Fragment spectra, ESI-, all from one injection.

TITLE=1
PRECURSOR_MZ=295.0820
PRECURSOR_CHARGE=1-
295.082; 999 (C14H15O7- precursor)
251.093; 77 (C13H15O5- (CO2 lost))
233.082; 209 (C13H13O4- (CH2O3 lost))
207.103; 38 (C12H15O3- (C2O4 lost))
205.087; 35 (C12H13O3- (C2H2O4 lost))
204.043; 36 (C11H8O4-•)
191.072; 47 (C11H11O3- (C3H4O4 lost))
189.092; 59 (C12H13O2- (C2H2O5 lost))
182.022; 42 (C8H6O5-•)
167.071; 79 (C9H11O3- (C5H4O4 lost))
165.092; 64 (C10H13O2- (C4H2O5 lost))
149.061; 44 (C9H9O2- (C5H6O5 lost))
133.014; 185 (C4H5O5- (C10H10O2 lost))
123.082; 141 (C8H11O- (C6H4O6 lost))
121.066; 33 (C8H9O- (C6H6O6 lost))
115.004; 70 (C4H3O4- (C10H12O3 lost))
83.014; 190 (C4H3O2-)
59.014; 39 (C2H3O2-)
Call: C14H15O7-; most likely C14H16O7 as [M-H]-. No structure assigned. Confidence 0.99. Energy setting: 27.5.

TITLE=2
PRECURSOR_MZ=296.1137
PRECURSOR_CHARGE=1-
278.103; 77 (C14H16NO5- (H2O lost))
235.098; 24
224.056; 343 (C10H10NO5- (C4H8O lost))
207.102; 31
181.038; 399 (C8H7NO4-•)
180.030; 999 (C8H6NO4- (C6H12O2 lost))
167.035; 98 (C8H7O4- (C6H11NO2 lost))
166.027; 23
153.038; 26
152.035; 499 (C7H6NO3- (C7H12O3 lost))
136.040; 105 (C7H6NO2- (C7H12O4 lost))
136.004; 32
123.045; 20
109.029; 42 (C6H5O2- (C8H13NO4 lost))
71.007; 23
59.014; 31
Call: C14H18NO6-; most likely C14H19NO6 as [M-H]-. No structure assigned. Confidence 0.97. Energy setting: 27.5.

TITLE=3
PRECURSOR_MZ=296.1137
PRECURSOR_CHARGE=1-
278.103; 77 (C14H16NO5- (H2O lost))
250.108; 22
224.056; 314 (C10H10NO5- (C4H8O lost))
181.038; 427 (C8H7NO4-•)
180.030; 999 (C8H6NO4- (C6H12O2 lost))
167.035; 81 (C8H7O4- (C6H11NO2 lost))
166.027; 22
152.035; 447 (C7H6NO3- (C7H12O3 lost))
136.040; 106 (C7H6NO2- (C7H12O4 lost))
136.004; 26
134.025; 23
123.045; 26
109.029; 32
Call: C14H18NO6-; most likely C14H19NO6 as [M-H]-. No structure assigned. Confidence 0.97. Energy setting: 27.5.

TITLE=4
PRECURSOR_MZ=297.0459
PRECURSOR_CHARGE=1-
142.998; 20
112.988; 22
105.019; 999 (C3H5O4- (C6H8O7 lost))
89.024; 26
75.009; 21
72.993; 52 (C2HO3-)
71.014; 30
59.014; 96 (C2H3O2-)
Call: C9H13O11-; most likely C9H14O11 as [M-H]-. No structure assigned. Confidence 0.95. Energy setting: 27.5.

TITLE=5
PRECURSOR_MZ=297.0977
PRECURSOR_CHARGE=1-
297.098; 105 (C14H17O7- precursor)
280.091; 73
279.087; 999 (C14H15O6- (H2O lost))
251.093; 335 (C13H15O5- (CH2O2 lost))
235.061; 44 (C12H11O5- (C2H6O2 lost))
211.134; 27
208.070; 38
207.066; 624 (C11H11O4- (C3H6O3 lost))
179.035; 33
178.027; 45
153.019; 171 (C7H5O4- (C7H12O3 lost))
150.032; 27
141.019; 46 (C6H5O4- (C8H12O3 lost))
137.024; 34
134.061; 88
83.014; 31
71.014; 25
59.014; 165 (C2H3O2-)
Call: Ion formula C14H17O7-; adduct and structure open. Confidence 0.93. Energy setting: 27.5.

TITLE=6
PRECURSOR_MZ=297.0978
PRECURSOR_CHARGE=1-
297.098; 741 (C14H17O7- precursor)
280.090; 55
279.087; 999 (C14H15O6- (H2O lost))
261.077; 27
235.098; 26
235.061; 61 (C12H11O5- (C2H6O2 lost))
191.071; 44 (C11H11O3- (C3H6O4 lost))
182.022; 176 (C8H6O5-•)
181.014; 28
151.076; 85 (C9H11O2- (C5H6O5 lost))
149.061; 31
137.024; 58 (C7H5O3- (C7H12O4 lost))
109.066; 36
107.050; 42 (C7H7O- (C7H10O6 lost))
97.066; 38
85.029; 29
83.014; 113 (C4H3O2-)
57.034; 30
Call: Ion formula C14H17O7-; adduct and structure open. Confidence 1.00. Energy setting: 27.5.

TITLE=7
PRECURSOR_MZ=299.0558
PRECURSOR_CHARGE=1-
299.056; 482 (C16H11O6- precursor)
284.032; 243 (C15H8O6-•)
271.025; 128
255.066; 154 (C15H11O4- (CO2 lost))
255.029; 49
243.029; 34
240.043; 40
215.035; 99 (C12H7O4- (C4H4O2 lost))
213.056; 158 (C13H9O3- (C3H2O3 lost))
211.076; 38
190.059; 24
189.056; 619
147.045; 169 (C9H7O2- (C7H4O4 lost))
145.066; 68
121.066; 28
83.014; 999 (C4H3O2-)
65.003; 26
59.014; 25
Call: C16H11O6-; most likely C16H12O6 as [M-H]-. No structure assigned. Confidence 0.99. Energy setting: 27.5.

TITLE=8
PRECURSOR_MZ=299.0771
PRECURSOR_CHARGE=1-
299.077; 999 (C13H15O8- precursor)
239.056; 216 (C11H11O6- (C2H4O2 lost))
209.046; 56 (C10H9O5- (C3H6O3 lost))
179.035; 461 (C9H7O4- (C4H8O4 lost))
151.040; 64 (C8H7O3- (C5H8O5 lost))
149.024; 31
137.024; 953 (C7H5O3- (C6H10O5 lost))
136.017; 79
121.030; 30
119.035; 134 (C4H7O4- (C9H8O4 lost))
113.024; 150 (C5H5O3- (C8H10O5 lost))
101.024; 231 (C4H5O3- (C9H10O5 lost))
95.014; 42 (C5H3O2-)
93.035; 283 (C6H5O-)
89.024; 375 (C3H5O3-)
85.029; 60 (C4H5O2-)
71.014; 388 (C3H3O2-)
59.014; 790 (C2H3O2-)
Call: Ion formula C13H15O8-; adduct and structure open. Confidence 1.00. Energy setting: 27.5.

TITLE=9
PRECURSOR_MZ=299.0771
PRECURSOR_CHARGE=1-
284.033; 30
271.025; 37
168.038; 37
167.035; 999 (C8H7O4- (C5H8O4 lost))
151.004; 24
125.024; 57 (C6H5O3- (C7H10O5 lost))
123.045; 296 (C7H7O2- (C6H8O6 lost))
83.014; 24
81.035; 41 (C5H5O-)
Call: C13H15O8-; most likely C13H16O8 as [M-H]-. No structure assigned. Confidence 0.95. Energy setting: 27.5.

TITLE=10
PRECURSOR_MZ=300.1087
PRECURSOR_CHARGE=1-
300.109; 67 (C13H18NO7- precursor)
180.067; 25
139.060; 31
139.040; 23
138.056; 999 (C7H8NO2- (C6H10O5 lost))
123.033; 97
Call: C13H18NO7-; most likely C13H19NO7 as [M-H]-. No structure assigned. Confidence 0.99. Energy setting: 27.5.
Candidates for C13H19NO7 [M-H]-, with the chance of each: CCC1=C(C)C(=O)N(C2OC(CO)C(O)C(O)C2O)C1=O (0.33); not listed (0.67)

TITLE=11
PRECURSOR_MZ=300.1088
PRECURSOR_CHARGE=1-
300.109; 175 (C13H18NO7- precursor)
180.067; 56 (C9H10NO3- (C4H8O4 lost))
167.059; 23
139.060; 32
138.056; 999 (C7H8NO2- (C6H10O5 lost))
123.033; 62
68.014; 27
59.014; 21
Call: Ion formula C13H18NO7-; adduct and structure open. Confidence 1.00. Energy setting: 27.5.

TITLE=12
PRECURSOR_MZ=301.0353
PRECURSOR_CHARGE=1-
301.035; 393 (C15H9O7- precursor)
273.030; 46
258.048; 68
257.045; 999 (C14H9O5- (CO2 lost))
240.042; 54
215.035; 51 (C12H7O4- (C3H2O3 lost))
213.056; 115 (C13H9O3- (C2O4 lost))
211.040; 27
167.050; 61 (C12H7O- (C3H2O6 lost))
147.045; 20
109.030; 25
Call: Ion formula C15H9O7-; adduct and structure open. Confidence 1.00. Energy setting: 27.5.

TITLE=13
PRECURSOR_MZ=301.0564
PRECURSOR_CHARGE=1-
301.056; 999 (C12H13O9- precursor)
283.046; 62 (C12H11O8- (H2O lost))
169.014; 67 (C7H5O5- (C5H8O4 lost))
168.006; 672 (C7H4O5-•)
151.004; 29
149.996; 225
126.027; 14
125.024; 487 (C6H5O3- (C6H8O6 lost))
124.017; 136 (C6H4O3-•)
123.009; 27
107.014; 19
97.030; 19
69.035; 14
Call: C12H13O9-; most likely C12H14O9 as [M-H]-. No structure assigned. Confidence 0.99. Energy setting: 27.5.

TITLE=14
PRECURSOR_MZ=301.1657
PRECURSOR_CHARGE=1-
301.166; 57 (C15H25O6- precursor)
273.041; 23
245.045; 20
214.153; 54
213.149; 999 (C12H21O3- (C3H4O3 lost))
195.139; 121 (C12H19O2- (C3H6O4 lost))
183.139; 195 (C11H19O2- (C4H6O4 lost))
151.004; 37
105.019; 45 (C3H5O4- (C12H20O2 lost))
Call: C15H25O6-; most likely C15H26O6 as [M-H]-. No structure assigned. Confidence 0.94. Energy setting: 27.5.

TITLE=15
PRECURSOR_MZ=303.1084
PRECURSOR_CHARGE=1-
285.040; 262
225.076; 292 (C11H13O5- (C2H6O3 lost))
217.108; 324 (C10H17O5- (C3H2O3 lost))
174.018; 285 (C6H6O6-•)
167.071; 479 (C9H11O3- (C4H8O5 lost))
155.108; 297 (C9H15O2- (C4H4O6 lost))
149.061; 252 (C9H9O2- (C4H10O6 lost))
145.029; 355 (C9H5O2- (C4H14O6 lost))
142.999; 999 (C5H3O5- (C8H16O3 lost))
139.076; 383 (C8H11O2- (C5H8O6 lost))
125.024; 481 (C6H5O3- (C7H14O5 lost))
117.019; 281 (C4H5O4- (C9H14O4 lost))
97.066; 301 (C6H9O-)
89.024; 505 (C3H5O3-)
75.009; 246 (C2H3O3-)
72.993; 439 (C2HO3-)
71.014; 275 (C3H3O2-)
59.014; 717 (C2H3O2-)
Call: Ion formula C13H19O8-; adduct and structure open. Confidence 0.98. Energy setting: 27.5.

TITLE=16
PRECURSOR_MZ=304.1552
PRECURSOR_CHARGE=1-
304.155; 316 (C17H22NO4- precursor)
261.169; 26
260.165; 279 (C16H22NO2- (CO2 lost))
216.176; 208 (C15H22N- (C2O4 lost))
175.132; 44
174.129; 999 (C12H16N- (C5H6O4 lost))
172.113; 46 (C12H14N- (C5H8O4 lost))
158.097; 255 (C11H12N- (C6H10O4 lost))
144.082; 36
135.030; 33
102.056; 47 (C4H8NO2-)
92.050; 45 (C6H6N-)
85.029; 36
59.014; 66 (C2H3O2-)
Call: C17H22NO4-; most likely C17H23NO4 as [M-H]-. No structure assigned. Confidence 0.99. Energy setting: 27.5.

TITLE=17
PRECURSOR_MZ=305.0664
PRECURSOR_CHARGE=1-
305.067; 714 (C15H13O7- precursor)
261.076; 72
221.045; 71 (C11H9O5- (C4H4O2 lost))
219.066; 136 (C12H11O4- (C3H2O3 lost))
179.035; 191 (C9H7O4- from *C1Oc2cc(O)cc(O)c2CC1O)
177.055; 55 (C10H9O3- (C5H4O4 lost))
167.035; 175 (C8H7O4- (C7H6O3 lost))
165.019; 209 (C8H5O4- (C7H8O3 lost))
164.012; 70
139.040; 220 (C7H7O3- (C8H6O4 lost))
137.024; 286 (C7H5O3- (C8H8O4 lost))
125.024; 999 (C6H5O3- from *c1cc(O)c(O)c(O)c1)
124.017; 49
123.009; 61
109.029; 156 (C6H5O2- (C9H8O5 lost))
83.014; 49 (C4H3O2-)
59.014; 90
57.034; 79 (C3H5O-)
Call: Neutral formula C15H14O7 ([M-H]-); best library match Epigallocatechin, SMILES Oc1cc(O)c2c(c1)OC(c1cc(O)c(O)c(O)c1)C(O)C2. Energy setting: 27.5.

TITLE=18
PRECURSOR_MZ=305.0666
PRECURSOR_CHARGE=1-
305.066; 787 (C15H13O7- precursor)
261.076; 83
221.045; 88 (C11H9O5- (C4H4O2 lost))
219.066; 158 (C12H11O4- (C3H2O3 lost))
179.035; 190 (C9H7O4- from *C1Oc2cc(O)cc(O)c2CC1O)
167.035; 231 (C8H7O4- (C7H6O3 lost))
165.019; 228 (C8H5O4- (C7H8O3 lost))
164.012; 68
143.046; 91
139.040; 216 (C7H7O3- (C8H6O4 lost))
137.024; 335 (C7H5O3- (C8H8O4 lost))
133.014; 80
128.035; 66
125.024; 999 (C6H5O3- from *c1cc(O)c(O)c(O)c1)
112.986; 133
109.029; 184 (C6H5O2- (C9H8O5 lost))
68.996; 108
57.034; 84 (C3H5O-)
Call: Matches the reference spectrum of Epigallocatechin. Formula C15H14O7, ion [M-H]-, structure c1(O)cc(O)c2c(c1)OC(c1cc(O)c(O)c(O)c1)C(O)C2. Energy setting: 27.5.

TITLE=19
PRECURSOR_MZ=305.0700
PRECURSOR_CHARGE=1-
206.997; 671 (C6H7O6S- (C6H10O lost))
173.009; 999 (C6H5O6- (C6H12OS lost))
142.999; 590 (C5H3O5- (C7H14O2S lost))
138.056; 226
135.030; 686 (C4H7O5- (C8H10O2S lost))
129.019; 326 (C5H5O4- (C7H12O3S lost))
128.965; 488 (C4HO3S- (C8H16O4 lost))
114.986; 775 (C4H3O2S- (C8H14O5 lost))
112.988; 699 (C4HO4- (C8H16O3S lost))
111.009; 267 (C5H3O3- (C7H14O4S lost))
102.986; 725 (C3H3O2S-)
100.970; 500 (C3HO2S-)
99.009; 416 (C4H3O3-)
85.029; 188 (C4H5O2-)
75.009; 300 (C2H3O3-)
74.991; 519 (C2H3OS-)
71.014; 308 (C3H3O2-)
59.014; 187 (C2H3O2-)
Call: Ion formula probably C12H17O7S-. Confidence 0.76. Energy setting: 27.5.

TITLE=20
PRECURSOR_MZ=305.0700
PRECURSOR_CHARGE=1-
206.997; 611 (C6H7O6S- (C6H10O lost))
173.009; 999 (C6H5O6- (C6H12OS lost))
142.999; 551 (C5H3O5- (C7H14O2S lost))
135.030; 692 (C4H7O5- (C8H10O2S lost))
129.020; 180 (C5H5O4- (C7H12O3S lost))
128.965; 507 (C4HO3S- (C8H16O4 lost))
114.986; 825 (C4H3O2S- (C8H14O5 lost))
112.988; 705 (C4HO4- (C8H16O3S lost))
111.009; 228 (C5H3O3- (C7H14O4S lost))
102.986; 637 (C3H3O2S-)
100.970; 675 (C3HO2S-)
99.009; 462 (C4H3O3-)
86.991; 139 (C3H3OS-)
75.009; 289 (C2H3O3-)
74.991; 567 (C2H3OS-)
72.975; 187 (C2HOS-)
71.014; 247 (C3H3O2-)
70.996; 180 (C3H3S-)
Call: Ion formula probably C12H17O7S-. Confidence 0.76. Energy setting: 27.5.

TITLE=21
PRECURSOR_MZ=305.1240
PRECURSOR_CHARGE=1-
213.077; 759 (C10H13O5- (C3H8O3 lost))
211.097; 367 (C11H15O4- (C2H6O4 lost))
193.088; 159 (C11H13O3- (C2H8O5 lost))
175.025; 485 (C6H7O6- (C7H14O2 lost))
173.082; 505 (C8H13O4- (C5H8O4 lost))
165.092; 196 (C10H13O2- (C3H8O6 lost))
151.076; 793 (C9H11O2- (C4H10O6 lost))
139.076; 153 (C8H11O2- (C5H10O6 lost))
127.077; 162 (C7H11O2- (C6H10O6 lost))
123.082; 243 (C8H11O- (C5H10O7 lost))
117.019; 780 (C4H5O4- (C9H16O4 lost))
115.004; 762 (C4H3O4- (C9H18O4 lost))
108.022; 265 (C6H4O2-•)
99.009; 151 (C4H3O3-)
89.024; 671 (C3H5O3-)
87.009; 140 (C3H3O3-)
71.014; 587 (C3H3O2-)
59.014; 999 (C2H3O2-)
Call: C13H21O8-; most likely C13H22O8 as [M-H]-. No structure assigned. Confidence 0.85. Energy setting: 27.5.

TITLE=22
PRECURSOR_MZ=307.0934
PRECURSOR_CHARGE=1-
263.102; 198
245.093; 270 (C13H13N2O3- (CH2O3 lost))
235.109; 542 (C12H15N2O3- (C2O3 lost))
201.103; 115 (C12H13N2O- (C2H2O5 lost))
176.072; 128 (C10H10NO2- (C4H5NO4 lost))
157.050; 93 (C7H9O4- (C7H6N2O2 lost))
147.045; 67 (C9H7O2- (C5H8N2O4 lost))
145.030; 91 (C9H5O2- (C5H10N2O4 lost))
144.030; 555 (C5H6NO4- (C9H9NO2 lost))
115.051; 888 (C4H7N2O2- (C10H8O4 lost))
103.040; 153 (C4H7O3-)
100.040; 999 (C4H6NO2-)
91.055; 132 (C7H7-)
88.040; 142 (C3H6NO2-)
87.056; 150 (C3H7N2O-)
72.045; 230 (C3H6NO-)
71.014; 269 (C3H3O2-)
59.014; 216 (C2H3O2-)
Call: Ion formula C14H15N2O6-; adduct and structure open. Likely class: Carboxylic acids and derivatives. Confidence 1.00. Energy setting: 27.5.

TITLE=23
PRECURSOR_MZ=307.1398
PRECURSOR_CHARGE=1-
307.140; 999 (C13H23O8- precursor)
187.097; 18
179.056; 16
146.090; 22
145.087; 579 (C7H13O3- (C6H10O5 lost))
141.092; 18
129.092; 19
127.076; 23
119.035; 72 (C4H7O4- (C9H16O4 lost))
113.025; 73 (C5H5O3- (C8H18O5 lost))
101.024; 138 (C4H5O3-)
99.082; 181 (C6H11O-)
89.024; 161 (C3H5O3-)
85.029; 39 (C4H5O2-)
83.014; 16
72.993; 13
71.014; 192 (C3H3O2-)
59.014; 405 (C2H3O2-)
Call: C13H23O8-; most likely C13H24O8 as [M-H]-. No structure assigned. Confidence 0.99. Energy setting: 27.5.

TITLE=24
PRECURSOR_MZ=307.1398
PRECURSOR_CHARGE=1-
307.139; 818 (C13H23O8- precursor)
273.092; 135
255.081; 120
145.087; 100 (C7H13O3- (C6H10O5 lost))
144.050; 168
143.046; 283
129.039; 138
128.035; 217
127.076; 80 (C7H11O2- (C6H12O6 lost))
120.997; 55
119.035; 57 (C4H7O4- (C9H16O4 lost))
113.025; 65 (C5H5O3- (C8H18O5 lost))
101.024; 111 (C4H5O3-)
99.056; 78
89.024; 154 (C3H5O3-)
74.025; 106
71.014; 188 (C3H3O2-)
59.014; 999 (C2H3O2-)
Call: C13H23O8-; most likely C13H24O8 as [M-H]-. No structure assigned. Confidence 0.99. Energy setting: 27.5.

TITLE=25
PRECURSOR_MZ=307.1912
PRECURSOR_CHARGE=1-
307.191; 488 (C18H27O4- precursor)
289.181; 999 (C18H25O3- (H2O lost))
247.083; 164
245.191; 532 (C17H25O- (CH2O3 lost))
225.113; 123 (C12H17O4- (C6H10 lost))
209.118; 458 (C12H17O3- (C6H10O lost))
191.144; 199 (C13H19O- (C5H8O3 lost))
185.118; 245
163.113; 167 (C11H15O- (C7H12O3 lost))
157.050; 163 (C7H9O4- (C11H18 lost))
137.097; 116 (C9H13O- (C9H14O3 lost))
125.097; 279 (C8H13O- (C10H14O3 lost))
103.040; 309 (C4H7O3-)
97.066; 109 (C6H9O-)
83.014; 110 (C4H3O2-)
71.014; 597 (C3H3O2-)
70.073; 116
59.014; 446 (C2H3O2-)
Call: C18H27O4-; most likely C18H28O4 as [M-H]-. No structure assigned. Confidence 0.95. Energy setting: 27.5.

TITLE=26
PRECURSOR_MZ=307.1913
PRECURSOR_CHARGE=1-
307.191; 769 (C18H27O4- precursor)
289.181; 457 (C18H25O3- (H2O lost))
263.201; 111 (C17H27O2- (CO2 lost))
245.191; 365 (C17H25O- (CH2O3 lost))
211.134; 138 (C12H19O3- (C6H8O lost))
209.118; 999 (C12H17O3- (C6H10O lost))
191.108; 198 (C12H15O2- (C6H12O2 lost))
181.123; 480 (C11H17O2- (C7H10O2 lost))
179.107; 113
165.128; 405 (C11H17O- (C7H10O3 lost))
157.050; 113
151.113; 355 (C10H15O- (C8H12O3 lost))
111.081; 150 (C7H11O- (C11H16O3 lost))
103.040; 163 (C4H7O3-)
97.066; 250 (C6H9O-)
71.014; 417 (C3H3O2-)
59.014; 324 (C2H3O2-)
57.035; 170 (C3H5O-)
Call: C18H27O4-; most likely C18H28O4 as [M-H]-. No structure assigned. Confidence 0.99. Energy setting: 27.5.

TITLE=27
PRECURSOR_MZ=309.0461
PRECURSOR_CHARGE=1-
175.024; 176 (C6H7O6- (C4H6O5 lost))
134.018; 27
133.014; 999 (C4H5O5- (C6H8O6 lost))
119.035; 63 (C4H7O4- (C6H6O7 lost))
115.004; 488 (C4H3O4- (C6H10O7 lost))
113.024; 56 (C5H5O3- (C5H8O8 lost))
101.024; 72 (C4H5O3-)
96.060; 20
89.024; 181 (C3H5O3-)
87.009; 109 (C3H3O3-)
85.030; 38
72.993; 41 (C2HO3-)
71.014; 307 (C3H3O2-)
59.014; 327 (C2H3O2-)
Call: C10H13O11-; most likely C10H14O11 as [M-H]-. No structure assigned. Confidence 0.82. Energy setting: 27.5.
Candidates for C10H14O11 [M-H]-, with the chance of each: O=C(CC(O)C(=O)O)OC1OC(C(=O)O)C(O)C(O)C1O (in silico) (0.07); O=C(O)CC(O)C(=O)OC1OC(C(=O)O)C(O)C(O)C1O (in silico) (0.03); not listed (0.90)

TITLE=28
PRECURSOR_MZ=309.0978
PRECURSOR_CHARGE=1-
309.097; 999 (C15H17O7- precursor)
291.197; 99
265.108; 467 (C14H17O5- (CO2 lost))
237.112; 154
221.082; 221 (C12H13O4- (C3H4O3 lost))
207.066; 103 (C11H11O4- (C4H6O3 lost))
197.119; 119
193.087; 373 (C11H13O3- (C4H4O4 lost))
178.063; 104 (C10H10O3-•)
177.092; 93 (C11H13O2- (C4H4O5 lost))
167.035; 199 (C8H7O4- (C7H10O3 lost))
161.097; 78 (C11H13O- (C4H4O6 lost))
139.040; 146 (C7H7O3- (C8H10O4 lost))
123.045; 155 (C7H7O2- (C8H10O5 lost))
119.050; 82 (C8H7O- (C7H10O6 lost))
117.071; 85 (C9H9- (C6H8O7 lost))
81.034; 81 (C5H5O-)
59.014; 193 (C2H3O2-)
Call: C15H17O7-; most likely C15H18O7 as [M-H]-. No structure assigned. Confidence 0.89. Energy setting: 27.5.

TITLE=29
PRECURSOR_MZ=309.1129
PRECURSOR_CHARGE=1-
309.113; 999 (C19H17O4- precursor)
293.081; 6 (C18H13O4- (CH4 lost))
281.079; 5
280.074; 71 (C17H12O4-•)
279.066; 22 (C17H11O4- (C2H6 lost))
267.102; 18
266.095; 13 (C17H14O3-•)
251.071; 5 (C16H11O3- (C3H6O lost))
238.100; 5
238.063; 10 (C15H10O3-•)
237.056; 6 (C15H9O3- (C4H8O lost))
221.096; 5
209.155; 7
151.076; 5 (C9H11O2- (C10H6O2 lost))
59.014; 9 (C2H3O2-)
Call: C19H17O4-; most likely C19H18O4 as [M-H]-. No structure assigned. Confidence 1.00. Energy setting: 27.5.

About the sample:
Species named by the depositors: Pleuropterus multiflorus
Acquired on: Q Exactive
Data set: Reference metabolome of Pleuropterus multiflorus, several tissues, redundant spectra removed
